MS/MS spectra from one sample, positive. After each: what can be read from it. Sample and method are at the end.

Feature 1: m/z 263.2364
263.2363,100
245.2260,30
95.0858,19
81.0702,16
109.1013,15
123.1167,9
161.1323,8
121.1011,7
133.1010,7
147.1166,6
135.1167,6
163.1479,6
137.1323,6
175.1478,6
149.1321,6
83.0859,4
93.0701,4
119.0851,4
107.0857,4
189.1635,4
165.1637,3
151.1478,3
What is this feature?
Composition C18H31O+; not identified further. Likely class: Fatty Acyls. Eluted at 1.6 min. Energy setting: 25.
Peak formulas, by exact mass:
m/z 81.0702 C6H9+
m/z 83.0859 C6H11+
m/z 93.0701 C7H9+
m/z 95.0858 C7H11+
m/z 107.0857 C8H11+
m/z 109.1013 C8H13+
m/z 119.0851 C9H11+
m/z 121.1011 C9H13+
m/z 123.1167 C9H15+
m/z 133.1010 C10H13+
m/z 135.1167 C10H15+
m/z 137.1323 C10H17+
m/z 147.1166 C11H15+
m/z 149.1321 C11H17+
m/z 151.1478 C11H19+
m/z 161.1323 C12H17+
m/z 163.1479 C12H19+
m/z 165.1637 C12H21+
m/z 175.1478 C13H19+
m/z 189.1635 C14H21+
m/z 245.2260 C18H29+
m/z 263.2363 C18H31O+ (precursor)

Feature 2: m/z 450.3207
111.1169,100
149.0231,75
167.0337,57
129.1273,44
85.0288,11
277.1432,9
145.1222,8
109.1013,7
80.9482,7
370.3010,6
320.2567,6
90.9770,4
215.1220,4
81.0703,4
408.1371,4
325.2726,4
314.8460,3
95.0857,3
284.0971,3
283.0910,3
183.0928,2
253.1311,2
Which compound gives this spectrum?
Composition C26H44NO5+; not identified further. Eluted at 1.7 min. Energy setting: 25.
Peak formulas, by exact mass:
m/z 85.0288 C4H5O2+
m/z 109.1013 C8H13+
m/z 111.1169 C8H15+
m/z 129.1273 C8H17O+
m/z 145.1222 C8H17O2+
m/z 149.0231 C8H5O3+
m/z 167.0337 C8H7O4+
m/z 277.1432 C16H21O4+

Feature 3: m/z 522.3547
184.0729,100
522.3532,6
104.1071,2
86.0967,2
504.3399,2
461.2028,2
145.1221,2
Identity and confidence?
Fragments are those of a lysophosphatidylcholine. Mass fits LPC 18:1, C26H52NO7P, as [M+H]+. Eluted at 1.8 min. Energy setting: 25.
Peak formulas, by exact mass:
m/z 184.0729 C5H15NO4P+
m/z 522.3532 C26H53NO7P+ (precursor)

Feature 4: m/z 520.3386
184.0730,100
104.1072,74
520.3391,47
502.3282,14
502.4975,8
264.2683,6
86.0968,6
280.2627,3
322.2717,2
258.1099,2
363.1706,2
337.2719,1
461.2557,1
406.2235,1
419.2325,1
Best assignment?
lysophosphatidylcholine; LPC 18:2; C26H50NO7P; [M+H]+. Eluted at 1.7 min. Energy setting: 25.
Peak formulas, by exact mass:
m/z 86.0968 C5H12N+
m/z 104.1072 C5H14NO+
m/z 184.0730 C5H15NO4P+
m/z 264.2683 C18H34N+
m/z 502.3282 C26H49NO6P+
m/z 520.3391 C26H51NO7P+ (precursor)

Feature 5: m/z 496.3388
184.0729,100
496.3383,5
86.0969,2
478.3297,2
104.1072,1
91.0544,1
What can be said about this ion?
Composition C24H51NO7P+; not identified further. Likely class: Glycerophospholipids. Eluted at 1.7 min. Energy setting: 25.
Peak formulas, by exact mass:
m/z 184.0729 C5H15NO4P+
m/z 496.3383 C24H51NO7P+ (precursor)

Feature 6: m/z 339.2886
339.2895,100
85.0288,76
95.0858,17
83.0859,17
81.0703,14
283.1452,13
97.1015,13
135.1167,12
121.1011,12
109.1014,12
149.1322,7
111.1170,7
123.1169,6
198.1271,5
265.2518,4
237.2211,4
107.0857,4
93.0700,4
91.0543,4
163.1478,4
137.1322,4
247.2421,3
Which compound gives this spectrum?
Composition C21H39O3+; not identified further. Eluted at 1.5 min. Energy setting: 25.
Peak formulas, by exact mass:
m/z 81.0703 C6H9+
m/z 83.0859 C6H11+
m/z 85.0288 C4H5O2+
m/z 91.0543 C7H7+
m/z 93.0700 C7H9+
m/z 95.0858 C7H11+
m/z 97.1015 C7H13+
m/z 107.0857 C8H11+
m/z 109.1014 C8H13+
m/z 111.1170 C8H15+
m/z 121.1011 C9H13+
m/z 123.1169 C9H15+
m/z 135.1167 C10H15+
m/z 137.1322 C10H17+
m/z 149.1322 C11H17+
m/z 163.1478 C12H19+
m/z 237.2211 C16H29O+
m/z 247.2421 C18H31+
m/z 265.2518 C18H33O+
m/z 339.2895 C21H39O3+ (precursor)

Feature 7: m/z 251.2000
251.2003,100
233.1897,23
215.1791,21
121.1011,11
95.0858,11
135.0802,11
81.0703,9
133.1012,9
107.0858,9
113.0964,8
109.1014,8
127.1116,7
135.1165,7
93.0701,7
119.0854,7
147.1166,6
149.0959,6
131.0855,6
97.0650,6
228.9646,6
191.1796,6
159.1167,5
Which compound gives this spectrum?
Composition C16H27O2+; not identified further. Eluted at 1.7 min. Energy setting: 25.
Peak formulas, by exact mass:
m/z 81.0703 C6H9+
m/z 93.0701 C7H9+
m/z 95.0858 C7H11+
m/z 97.0650 C6H9O+
m/z 107.0858 C8H11+
m/z 109.1014 C8H13+
m/z 113.0964 C7H13O+
m/z 119.0854 C9H11+
m/z 121.1011 C9H13+
m/z 127.1116 C8H15O+
m/z 131.0855 C10H11+
m/z 133.1012 C10H13+
m/z 135.0802 C9H11O+
m/z 135.1165 C10H15+
m/z 147.1166 C11H15+
m/z 149.0959 C10H13O+
m/z 191.1796 C14H23+
m/z 215.1791 C16H23+
m/z 233.1897 C16H25O+
m/z 251.2003 C16H27O2+ (precursor)

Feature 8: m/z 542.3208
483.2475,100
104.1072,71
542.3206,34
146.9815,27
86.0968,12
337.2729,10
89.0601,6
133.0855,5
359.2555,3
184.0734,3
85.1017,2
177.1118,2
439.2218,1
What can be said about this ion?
Likely formula C26H50NO7P ([M+Na]+, ion C26H50NNaO7P+). Likely class: Glycerophospholipids. Eluted at 1.6 min. Energy setting: 25.
Peak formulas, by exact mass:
m/z 86.0968 C5H12N+
m/z 104.1072 C5H14NO+
m/z 146.9815 C2H5NaO4P+
m/z 337.2729 C21H37O3+
m/z 483.2475 C23H41NaO7P+
m/z 542.3206 C26H50NNaO7P+ (precursor)

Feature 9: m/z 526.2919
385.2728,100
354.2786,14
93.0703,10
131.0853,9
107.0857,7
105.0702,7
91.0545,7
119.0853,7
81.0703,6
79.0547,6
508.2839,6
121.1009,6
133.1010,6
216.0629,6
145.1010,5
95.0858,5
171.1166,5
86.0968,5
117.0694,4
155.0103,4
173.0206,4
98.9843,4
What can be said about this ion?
Lipid: LPE 22:6 (C27H44NO7P, [M+H]+). Eluted at 1.6 min. Energy setting: 25.
Peak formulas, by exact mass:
m/z 79.0547 C6H7+
m/z 81.0703 C6H9+
m/z 91.0545 C7H7+
m/z 93.0703 C7H9+
m/z 95.0858 C7H11+
m/z 98.9843 H4O4P+
m/z 105.0702 C8H9+
m/z 107.0857 C8H11+
m/z 117.0694 C9H9+
m/z 119.0853 C9H11+
m/z 121.1009 C9H13+
m/z 131.0853 C10H11+
m/z 133.1010 C10H13+
m/z 145.1010 C11H13+
m/z 155.0103 C3H8O5P+
m/z 171.1166 C13H15+
m/z 173.0206 C3H10O6P+
m/z 216.0629 C5H15NO6P+
m/z 354.2786 C24H36NO+
m/z 385.2728 C25H37O3+
m/z 508.2839 C27H43NO6P+

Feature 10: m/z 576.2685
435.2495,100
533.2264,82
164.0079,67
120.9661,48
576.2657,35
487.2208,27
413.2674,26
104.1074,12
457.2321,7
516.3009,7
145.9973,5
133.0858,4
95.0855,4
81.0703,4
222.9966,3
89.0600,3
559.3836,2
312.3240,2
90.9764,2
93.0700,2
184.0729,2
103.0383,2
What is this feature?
No confident match or formula. Eluted at 1.5 min. Energy setting: 25.

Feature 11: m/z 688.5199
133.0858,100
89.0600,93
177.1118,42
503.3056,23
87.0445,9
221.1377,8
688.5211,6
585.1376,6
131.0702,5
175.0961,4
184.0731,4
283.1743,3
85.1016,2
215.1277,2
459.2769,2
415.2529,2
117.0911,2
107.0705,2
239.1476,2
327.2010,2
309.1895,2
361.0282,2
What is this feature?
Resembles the [M+NH4]+ spectrum of Polidocanol (CCCCCCCCCCCCOCCOCCOCCOCCOCCOCCOCCOCCOCCO, m/z 600.4681); the precursor differs by +C4H8O2. Likely C34H70O12, observed as [M+NH4]+. The link is tentative. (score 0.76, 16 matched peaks). Eluted at 1.7 min. Energy setting: 25.
Peak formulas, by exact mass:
m/z 85.1016 C6H13+
m/z 87.0445 C4H7O2+
m/z 89.0600 C4H9O2+
m/z 107.0705 C4H11O3+
m/z 117.0911 C6H13O2+
m/z 131.0702 C6H11O3+
m/z 133.0858 C6H13O3+
m/z 175.0961 C8H15O4+
m/z 177.1118 C8H17O4+
m/z 221.1377 C10H21O5+
m/z 327.2010 C14H31O8+
m/z 415.2529 C18H39O10+
m/z 503.3056 C22H47O12+
m/z 688.5211 C34H74NO12+ (precursor)

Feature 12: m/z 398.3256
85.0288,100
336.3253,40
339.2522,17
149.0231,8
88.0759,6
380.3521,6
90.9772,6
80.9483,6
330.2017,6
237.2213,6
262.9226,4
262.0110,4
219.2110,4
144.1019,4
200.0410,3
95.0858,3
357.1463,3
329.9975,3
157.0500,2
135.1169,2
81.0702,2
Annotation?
C23H43NO4, [M+H]+: CAR 16:1 or an isomer (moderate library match). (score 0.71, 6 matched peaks). Eluted at 1.7 min. Energy setting: 25.
Peak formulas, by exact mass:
m/z 81.0702 C6H9+
m/z 85.0288 C4H5O2+
m/z 95.0858 C7H11+
m/z 135.1169 C10H15+
m/z 144.1019 C7H14NO2+

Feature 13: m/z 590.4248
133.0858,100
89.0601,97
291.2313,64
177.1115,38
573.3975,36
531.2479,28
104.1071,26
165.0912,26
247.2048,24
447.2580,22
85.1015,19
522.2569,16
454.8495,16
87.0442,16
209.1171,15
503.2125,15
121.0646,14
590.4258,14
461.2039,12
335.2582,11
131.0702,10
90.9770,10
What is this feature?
Composition C31H60NO9+; not identified further. Eluted at 1.7 min. Energy setting: 25.
Peak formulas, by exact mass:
m/z 85.1015 C6H13+
m/z 87.0442 C4H7O2+
m/z 121.0646 C8H9O+
m/z 131.0702 C6H11O3+
m/z 165.0912 C10H13O2+
m/z 209.1171 C12H17O3+
m/z 291.2313 C19H31O2+
m/z 447.2580 C22H39O9+
m/z 590.4258 C31H60NO9+ (precursor)

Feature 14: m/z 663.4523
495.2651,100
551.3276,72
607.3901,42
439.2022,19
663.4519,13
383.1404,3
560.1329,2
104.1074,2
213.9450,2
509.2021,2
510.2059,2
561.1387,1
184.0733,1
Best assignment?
[M+H]+, C42H63O4P, CC(C)(C)c1ccc(OP(=O)(Oc2ccc(C(C)(C)C)cc2C(C)(C)C)Oc2ccc(C(C)(C)C)cc2C(C)(C)C)c(C(C)(C)C)c1, Tris(2,4-di-tert-butylphenyl)phosphate [level 2]. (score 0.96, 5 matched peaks). Eluted at 1.5 min. Energy setting: 25.
Peak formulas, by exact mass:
m/z 383.1404 C22H24O4P+
m/z 439.2022 C26H32O4P+
m/z 495.2651 C30H40O4P+
m/z 551.3276 C34H48O4P+
m/z 607.3901 C38H56O4P+
m/z 663.4519 C42H64O4P+ (precursor)

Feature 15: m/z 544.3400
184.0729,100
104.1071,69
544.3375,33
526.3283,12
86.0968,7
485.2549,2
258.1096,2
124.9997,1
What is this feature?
lysophosphatidylcholine; LPC 20:4; C28H50NO7P; [M+H]+. Eluted at 1.6 min. Energy setting: 25.
Peak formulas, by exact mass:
m/z 86.0968 C5H12N+
m/z 104.1071 C5H14NO+
m/z 184.0729 C5H15NO4P+
m/z 526.3283 C28H49NO6P+
m/z 544.3375 C28H51NO7P+ (precursor)

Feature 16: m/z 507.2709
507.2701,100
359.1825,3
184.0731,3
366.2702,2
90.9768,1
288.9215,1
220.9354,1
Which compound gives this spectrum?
No confident match or formula. Eluted at 1.7 min. Energy setting: 25.

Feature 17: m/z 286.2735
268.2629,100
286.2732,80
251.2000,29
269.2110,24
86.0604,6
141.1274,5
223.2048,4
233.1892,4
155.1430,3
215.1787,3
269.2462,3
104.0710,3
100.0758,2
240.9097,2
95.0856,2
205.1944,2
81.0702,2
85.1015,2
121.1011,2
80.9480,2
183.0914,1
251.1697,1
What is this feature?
Likely formula C17H35NO2 ([M+H]+, ion C17H36NO2+). Eluted at 1.6 min. Energy setting: 25.
Peak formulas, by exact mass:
m/z 86.0604 C4H8NO+
m/z 141.1274 C9H17O+
m/z 268.2629 C17H34NO+
m/z 286.2732 C17H36NO2+ (precursor)

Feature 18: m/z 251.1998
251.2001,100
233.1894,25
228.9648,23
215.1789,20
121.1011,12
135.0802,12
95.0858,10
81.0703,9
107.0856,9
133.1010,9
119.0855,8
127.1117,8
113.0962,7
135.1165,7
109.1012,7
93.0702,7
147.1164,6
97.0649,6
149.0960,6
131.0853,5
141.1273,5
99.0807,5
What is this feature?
Composition C16H27O2+; not identified further. Eluted at 1.6 min. Energy setting: 25.
Peak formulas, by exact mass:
m/z 81.0703 C6H9+
m/z 93.0702 C7H9+
m/z 95.0858 C7H11+
m/z 97.0649 C6H9O+
m/z 99.0807 C6H11O+
m/z 107.0856 C8H11+
m/z 109.1012 C8H13+
m/z 113.0962 C7H13O+
m/z 119.0855 C9H11+
m/z 121.1011 C9H13+
m/z 127.1117 C8H15O+
m/z 131.0853 C10H11+
m/z 133.1010 C10H13+
m/z 135.0802 C9H11O+
m/z 135.1165 C10H15+
m/z 141.1273 C9H17O+
m/z 147.1164 C11H15+
m/z 149.0960 C10H13O+
m/z 215.1789 C16H23+
m/z 233.1894 C16H25O+
m/z 251.2001 C16H27O2+ (precursor)

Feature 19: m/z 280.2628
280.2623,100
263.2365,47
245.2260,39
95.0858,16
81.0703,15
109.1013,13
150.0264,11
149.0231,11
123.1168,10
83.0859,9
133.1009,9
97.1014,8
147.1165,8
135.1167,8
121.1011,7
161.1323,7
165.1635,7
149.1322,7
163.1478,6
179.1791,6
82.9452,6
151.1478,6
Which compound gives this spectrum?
Composition C18H34NO+; not identified further. Eluted at 1.6 min. Energy setting: 25.
Peak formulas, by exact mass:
m/z 81.0703 C6H9+
m/z 83.0859 C6H11+
m/z 95.0858 C7H11+
m/z 97.1014 C7H13+
m/z 109.1013 C8H13+
m/z 121.1011 C9H13+
m/z 123.1168 C9H15+
m/z 133.1009 C10H13+
m/z 135.1167 C10H15+
m/z 147.1165 C11H15+
m/z 149.1322 C11H17+
m/z 151.1478 C11H19+
m/z 163.1478 C12H19+
m/z 165.1635 C12H21+
m/z 179.1791 C13H23+
m/z 245.2260 C18H29+
m/z 263.2365 C18H31O+
m/z 280.2623 C18H34NO+ (precursor)

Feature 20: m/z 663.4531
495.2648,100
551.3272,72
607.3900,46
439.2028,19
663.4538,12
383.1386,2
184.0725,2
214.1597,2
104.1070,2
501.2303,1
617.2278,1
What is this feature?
C42H63O4P, seen as [M+H]+. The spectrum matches Tris(2,4-di-tert-butylphenyl)phosphate, CC(C)(C)c1ccc(OP(=O)(Oc2ccc(C(C)(C)C)cc2C(C)(C)C)Oc2ccc(C(C)(C)C)cc2C(C)(C)C)c(C(C)(C)C)c1 (MSI level 2). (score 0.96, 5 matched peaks). Eluted at 1.6 min. Energy setting: 25.
Peak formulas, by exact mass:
m/z 439.2028 C26H32O4P+
m/z 495.2648 C30H40O4P+
m/z 551.3272 C34H48O4P+
m/z 607.3900 C38H56O4P+
m/z 663.4538 C42H64O4P+ (precursor)

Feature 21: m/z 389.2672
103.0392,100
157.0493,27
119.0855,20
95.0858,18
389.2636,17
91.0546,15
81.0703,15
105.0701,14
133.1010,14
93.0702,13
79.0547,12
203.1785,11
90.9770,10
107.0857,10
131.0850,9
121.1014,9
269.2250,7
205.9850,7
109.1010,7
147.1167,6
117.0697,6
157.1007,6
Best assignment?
Composition C24H37O4+; not identified further. Eluted at 1.6 min. Energy setting: 25.
Peak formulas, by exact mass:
m/z 79.0547 C6H7+
m/z 81.0703 C6H9+
m/z 91.0546 C7H7+
m/z 93.0702 C7H9+
m/z 95.0858 C7H11+
m/z 103.0392 C4H7O3+
m/z 105.0701 C8H9+
m/z 107.0857 C8H11+
m/z 109.1010 C8H13+
m/z 117.0697 C9H9+
m/z 119.0855 C9H11+
m/z 121.1014 C9H13+
m/z 131.0850 C10H11+
m/z 133.1010 C10H13+
m/z 147.1167 C11H15+
m/z 157.0493 C7H9O4+
m/z 157.1007 C12H13+

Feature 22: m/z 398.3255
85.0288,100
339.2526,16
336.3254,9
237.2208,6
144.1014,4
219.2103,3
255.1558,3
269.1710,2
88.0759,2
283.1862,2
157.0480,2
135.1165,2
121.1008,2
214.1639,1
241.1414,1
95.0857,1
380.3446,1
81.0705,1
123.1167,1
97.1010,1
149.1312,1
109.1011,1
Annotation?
Fragments are those of a acylcarnitine. Mass fits CAR 16:1, C23H43NO4, as [M+H]+. Eluted at 1.5 min. Energy setting: 25.
Peak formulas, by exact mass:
m/z 85.0288 C4H5O2+
m/z 144.1014 C7H14NO2+
m/z 237.2208 C16H29O+
m/z 336.3254 C22H42NO+
m/z 339.2526 C20H35O4+

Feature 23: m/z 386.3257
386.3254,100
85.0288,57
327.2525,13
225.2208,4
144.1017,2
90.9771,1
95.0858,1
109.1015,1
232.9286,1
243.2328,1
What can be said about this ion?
[M+H]+ of CAR 15:0, C22H43NO4 (rule-based lipid annotation). Eluted at 1.7 min. Energy setting: 25.
Peak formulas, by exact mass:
m/z 85.0288 C4H5O2+
m/z 225.2208 C15H29O+
m/z 327.2525 C19H35O4+
m/z 386.3254 C22H44NO4+ (precursor)

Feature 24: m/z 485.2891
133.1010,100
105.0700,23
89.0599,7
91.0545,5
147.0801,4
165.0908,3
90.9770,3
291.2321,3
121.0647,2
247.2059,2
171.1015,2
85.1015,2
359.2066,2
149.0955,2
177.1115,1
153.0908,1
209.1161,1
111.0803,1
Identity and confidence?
C29H40O6, [M+H]+: CCCc1ccc(C2OC(C(O)CO)C3OC(c4ccc(CCC)cc4)OC(CCC)C3O2)cc1 or an isomer (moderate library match). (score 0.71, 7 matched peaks). Eluted at 1.7 min. Energy setting: 25.
Peak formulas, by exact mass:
m/z 91.0545 C7H7+
m/z 105.0700 C8H9+
m/z 111.0803 C7H11O+
m/z 133.1010 C10H13+
m/z 147.0801 C10H11O+
m/z 149.0955 C10H13O+
m/z 153.0908 C9H13O2+

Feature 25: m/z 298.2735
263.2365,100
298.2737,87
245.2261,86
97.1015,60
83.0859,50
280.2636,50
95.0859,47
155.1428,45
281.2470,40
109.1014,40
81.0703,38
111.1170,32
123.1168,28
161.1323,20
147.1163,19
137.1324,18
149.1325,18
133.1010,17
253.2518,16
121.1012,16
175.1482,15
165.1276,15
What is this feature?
Composition C18H36NO2+; not identified further. Eluted at 1.6 min. Energy setting: 25.
Peak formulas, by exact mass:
m/z 81.0703 C6H9+
m/z 83.0859 C6H11+
m/z 95.0859 C7H11+
m/z 97.1015 C7H13+
m/z 109.1014 C8H13+
m/z 111.1170 C8H15+
m/z 121.1012 C9H13+
m/z 123.1168 C9H15+
m/z 133.1010 C10H13+
m/z 137.1324 C10H17+
m/z 147.1163 C11H15+
m/z 149.1325 C11H17+
m/z 155.1428 C10H19O+
m/z 161.1323 C12H17+
m/z 245.2261 C18H29+
m/z 253.2518 C17H33O+
m/z 263.2365 C18H31O+
m/z 280.2636 C18H34NO+
m/z 281.2470 C18H33O2+
m/z 298.2737 C18H36NO2+ (precursor)

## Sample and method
Organism or sample type: Homo sapiens
Acquired on: ABI Sciex 6600 TripleTOF
Material: Cultured cells
Strain: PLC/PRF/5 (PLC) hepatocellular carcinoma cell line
Genotype: wild type
This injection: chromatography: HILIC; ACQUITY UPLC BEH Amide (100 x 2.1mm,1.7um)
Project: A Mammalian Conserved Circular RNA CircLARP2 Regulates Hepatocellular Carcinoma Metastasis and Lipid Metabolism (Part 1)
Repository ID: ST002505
